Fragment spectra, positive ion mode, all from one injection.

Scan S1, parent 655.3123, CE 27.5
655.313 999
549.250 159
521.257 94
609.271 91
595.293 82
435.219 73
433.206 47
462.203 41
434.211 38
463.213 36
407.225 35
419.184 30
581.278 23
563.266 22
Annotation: Likely formula C37H42N4O7 ([M+H]+, ion C37H43N4O7+). Likely class: Tetrapyrroles and derivatives. Confidence 0.93.
Peaks:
- 419.184 C24H25N3O4+•
- 434.211 C30H28NO2+
- 435.219 C28H27N4O+
- 462.203 C26H28N3O5+
- 549.250 C33H33N4O4+
- 563.266 C34H35N4O4+ (C3H8O3 lost)
- 595.293 C35H39N4O5+ (C2H4O2 lost)
- 609.271 C35H37N4O6+ (C2H6O lost)
- 655.313 C37H43N4O7+ precursor

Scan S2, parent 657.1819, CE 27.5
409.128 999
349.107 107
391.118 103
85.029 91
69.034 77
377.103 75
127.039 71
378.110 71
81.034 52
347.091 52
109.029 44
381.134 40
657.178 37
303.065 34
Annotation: Likely formula C32H32O15 ([M+H]+, ion C32H33O15+). Likely class: Isoflavonoids. Confidence 0.96.
Peaks:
- 69.034 C4H5O+
- 81.034 C5H5O+
- 85.029 C4H5O2+
- 109.029 C6H5O2+
- 127.039 C6H7O3+
- 347.091 C21H15O5+
- 349.107 C21H17O5+
- 377.103 C22H17O6+
- 381.134 C22H21O6+
- 391.118 C23H19O6+
- 409.128 C23H21O7+
- 657.178 C32H33O15+ precursor

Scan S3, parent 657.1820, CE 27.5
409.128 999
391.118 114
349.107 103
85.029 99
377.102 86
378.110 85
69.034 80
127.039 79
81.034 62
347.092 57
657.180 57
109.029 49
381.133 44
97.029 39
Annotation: Likely formula C32H32O15 ([M+H]+, ion C32H33O15+). Likely class: Isoflavonoids. Confidence 0.96.
Peaks:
- 69.034 C4H5O+
- 81.034 C5H5O+
- 85.029 C4H5O2+
- 109.029 C6H5O2+
- 127.039 C6H7O3+
- 347.092 C21H15O5+
- 349.107 C21H17O5+
- 377.102 C22H17O6+
- 381.133 C22H21O6+
- 391.118 C23H19O6+
- 409.128 C23H21O7+
- 657.180 C32H33O15+ precursor

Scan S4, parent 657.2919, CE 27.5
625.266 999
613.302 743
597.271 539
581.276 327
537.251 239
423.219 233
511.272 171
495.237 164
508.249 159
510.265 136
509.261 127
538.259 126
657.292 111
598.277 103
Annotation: Likely formula C36H40N4O8 ([M+H]+, ion C36H41N4O8+). Likely class: Tetrapyrroles and derivatives. Confidence 0.91.
Peaks:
- 423.219 C27H27N4O+
- 508.249 C33H34NO4+
- 510.265 C33H36NO4+
- 511.272 C31H35N4O3+
- 537.251 C32H33N4O4+
- 538.259 C34H36NO5+
- 581.276 C34H37N4O5+ (C2H4O3 lost)
- 597.271 C34H37N4O6+ (C2H4O2 lost)
- 613.302 C35H41N4O6+ (CO2 lost)
- 625.266 C35H37N4O7+ (CH4O lost)
- 657.292 C36H41N4O8+ precursor

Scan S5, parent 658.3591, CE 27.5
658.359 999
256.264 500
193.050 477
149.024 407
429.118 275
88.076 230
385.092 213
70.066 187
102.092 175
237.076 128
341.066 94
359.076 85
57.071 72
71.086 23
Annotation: Precursor ion composition C36H52NO10+; no structure assigned.
Peaks:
- 57.071 C4H9+
- 70.066 C4H8N+
- 71.086 C5H11+
- 88.076 C4H10NO+
- 102.092 C5H12NO+
- 149.024 C8H5O3+
- 193.050 C10H9O4+
- 237.076 C12H13O5+
- 256.264 C16H34NO+
- 341.066 C18H13O7+
- 359.076 C18H15O8+
- 385.092 C20H17O8+
- 429.118 C22H21O9+
- 658.359 C36H52NO10+ precursor

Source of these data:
Source given for the study: Amorpha fruticosa
MS platform: Q Exactive
Title: Reference metabolome of Amorpha fruticosa, several tissues, redundant spectra removed
